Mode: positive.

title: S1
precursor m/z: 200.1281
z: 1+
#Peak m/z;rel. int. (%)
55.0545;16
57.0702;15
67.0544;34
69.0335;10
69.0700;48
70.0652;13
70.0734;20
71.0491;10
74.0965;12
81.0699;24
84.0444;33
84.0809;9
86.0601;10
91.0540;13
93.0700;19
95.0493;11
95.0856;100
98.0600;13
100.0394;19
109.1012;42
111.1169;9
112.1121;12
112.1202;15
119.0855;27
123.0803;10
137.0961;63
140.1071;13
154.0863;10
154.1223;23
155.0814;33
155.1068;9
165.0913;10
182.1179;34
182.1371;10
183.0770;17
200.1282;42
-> Composition C10H18NO3+; not identified further. Confidence 0.99. Retention 3.5 min.
Peaks:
  55.0545 = C4H7+
  57.0702 = C4H9+
  67.0544 = C5H7+
  69.0335 = C4H5O+
  69.0700 = C5H9+
  70.0652 = C4H8N+
  71.0491 = C4H7O+
  74.0965 = C4H12N+
  81.0699 = C6H9+
  84.0444 = C4H6NO+
  84.0809 = C5H10N+
  86.0601 = C4H8NO+
  91.0540 = C7H7+
  93.0700 = C7H9+
  95.0493 = C6H7O+
  95.0856 = C7H11+
  98.0600 = C5H8NO+
  100.0394 = C4H6NO2+
  109.1012 = C8H13+
  111.1169 = C8H15+
  112.1121 = C7H14N+
  119.0855 = C9H11+
  123.0803 = C8H11O+
  137.0961 = C9H13O+
  140.1071 = C8H14NO+
  154.0863 = C8H12NO2+
  154.1223 = C9H16NO+
  155.1068 = C9H15O2+
  165.0913 = C10H13O2+
  182.1179 = C10H16NO2+
  200.1282 = precursor

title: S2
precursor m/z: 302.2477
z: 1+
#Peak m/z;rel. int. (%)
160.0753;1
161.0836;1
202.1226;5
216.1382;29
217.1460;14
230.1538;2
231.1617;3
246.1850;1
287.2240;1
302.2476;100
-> Ion C20H32NO+, likely [M+H]+ of C20H31NO; structure open. Confidence 0.87. Retention 3.5 min.
Peaks:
  202.1226 = C13H16NO+
  216.1382 = C14H18NO+
  217.1460 = C14H19NO+•
  230.1538 = C15H20NO+
  231.1617 = C15H21NO+•
  246.1850 = C16H24NO+
  302.2476 = precursor

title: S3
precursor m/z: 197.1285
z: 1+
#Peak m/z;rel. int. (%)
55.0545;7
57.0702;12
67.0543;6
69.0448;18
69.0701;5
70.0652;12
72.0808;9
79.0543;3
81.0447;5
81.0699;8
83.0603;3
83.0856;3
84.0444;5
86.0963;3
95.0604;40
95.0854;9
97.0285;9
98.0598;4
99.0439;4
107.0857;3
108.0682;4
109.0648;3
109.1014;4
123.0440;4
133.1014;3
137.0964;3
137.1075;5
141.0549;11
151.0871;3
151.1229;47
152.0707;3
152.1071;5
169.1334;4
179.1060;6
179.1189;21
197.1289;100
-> Composition C10H17N2O2+; not identified further. Confidence 0.93. Retention 3.5 min.
Peaks:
  55.0545 = C4H7+
  57.0702 = C4H9+
  67.0543 = C5H7+
  69.0448 = C3H5N2+
  69.0701 = C5H9+
  70.0652 = C4H8N+
  72.0808 = C4H10N+
  79.0543 = C6H7+
  81.0447 = C4H5N2+
  81.0699 = C6H9+
  83.0603 = C4H7N2+
  83.0856 = C6H11+
  84.0444 = C4H6NO+
  86.0963 = C5H12N+
  95.0604 = C5H7N2+
  95.0854 = C7H11+
  97.0285 = C5H5O2+
  98.0598 = C5H8NO+
  99.0439 = C5H7O2+
  107.0857 = C8H11+
  109.0648 = C7H9O+
  109.1014 = C8H13+
  123.0440 = C7H7O2+
  137.0964 = C9H13O+
  137.1075 = C8H13N2+
  151.0871 = C8H11N2O+
  151.1229 = C9H15N2+
  152.0707 = C8H10NO2+
  152.1071 = C9H14NO+
  169.1334 = C9H17N2O+
  179.1189 = C10H15N2O+
  197.1289 = precursor

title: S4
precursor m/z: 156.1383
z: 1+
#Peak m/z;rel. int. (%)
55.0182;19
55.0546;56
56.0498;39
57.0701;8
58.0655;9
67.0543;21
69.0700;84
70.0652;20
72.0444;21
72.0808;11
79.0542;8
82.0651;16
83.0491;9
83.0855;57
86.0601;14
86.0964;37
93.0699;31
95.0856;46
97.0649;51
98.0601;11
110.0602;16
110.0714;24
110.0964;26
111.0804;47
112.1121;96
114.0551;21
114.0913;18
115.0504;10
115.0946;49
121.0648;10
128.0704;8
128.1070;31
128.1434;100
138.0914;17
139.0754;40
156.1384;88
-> Composition C9H18NO+; not identified further. Confidence 0.98. Retention 3.5 min.
Peaks:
  55.0182 = C3H3O+
  55.0546 = C4H7+
  56.0498 = C3H6N+
  57.0701 = C4H9+
  58.0655 = C3H8N+
  67.0543 = C5H7+
  69.0700 = C5H9+
  70.0652 = C4H8N+
  72.0444 = C3H6NO+
  72.0808 = C4H10N+
  79.0542 = C6H7+
  82.0651 = C5H8N+
  83.0491 = C5H7O+
  83.0855 = C6H11+
  86.0601 = C4H8NO+
  86.0964 = C5H12N+
  93.0699 = C7H9+
  95.0856 = C7H11+
  97.0649 = C6H9O+
  98.0601 = C5H8NO+
  110.0964 = C7H12N+
  111.0804 = C7H11O+
  112.1121 = C7H14N+
  114.0913 = C6H12NO+
  128.1070 = C7H14NO+
  128.1434 = C8H18N+
  156.1384 = precursor

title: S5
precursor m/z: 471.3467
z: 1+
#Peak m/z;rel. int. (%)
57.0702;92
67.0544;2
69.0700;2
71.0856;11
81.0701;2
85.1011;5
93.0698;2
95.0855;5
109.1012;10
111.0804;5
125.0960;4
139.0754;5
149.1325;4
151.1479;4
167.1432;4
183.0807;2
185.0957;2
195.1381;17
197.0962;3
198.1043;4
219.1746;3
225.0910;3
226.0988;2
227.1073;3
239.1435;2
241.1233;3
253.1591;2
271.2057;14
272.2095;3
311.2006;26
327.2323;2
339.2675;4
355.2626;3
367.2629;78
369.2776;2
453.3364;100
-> Composition C30H47O4+; not identified further. Confidence 1.00. Retention 3.5 min.
Peaks:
  57.0702 = C4H9+
  71.0856 = C5H11+
  85.1011 = C6H13+
  95.0855 = C7H11+
  109.1012 = C8H13+
  111.0804 = C7H11O+
  139.0754 = C8H11O2+
  149.1325 = C11H17+
  151.1479 = C11H19+
  167.1432 = C11H19O+
  195.1381 = C12H19O2+
  271.2057 = C19H27O+
  311.2006 = C21H27O2+
  367.2629 = C25H35O2+
  453.3364 = C30H45O3+

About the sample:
Acquired on: Q Exactive
Run type: blank
Method: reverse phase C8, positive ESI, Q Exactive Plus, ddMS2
Dataset: Mice GIMap Large-Intestine Positive
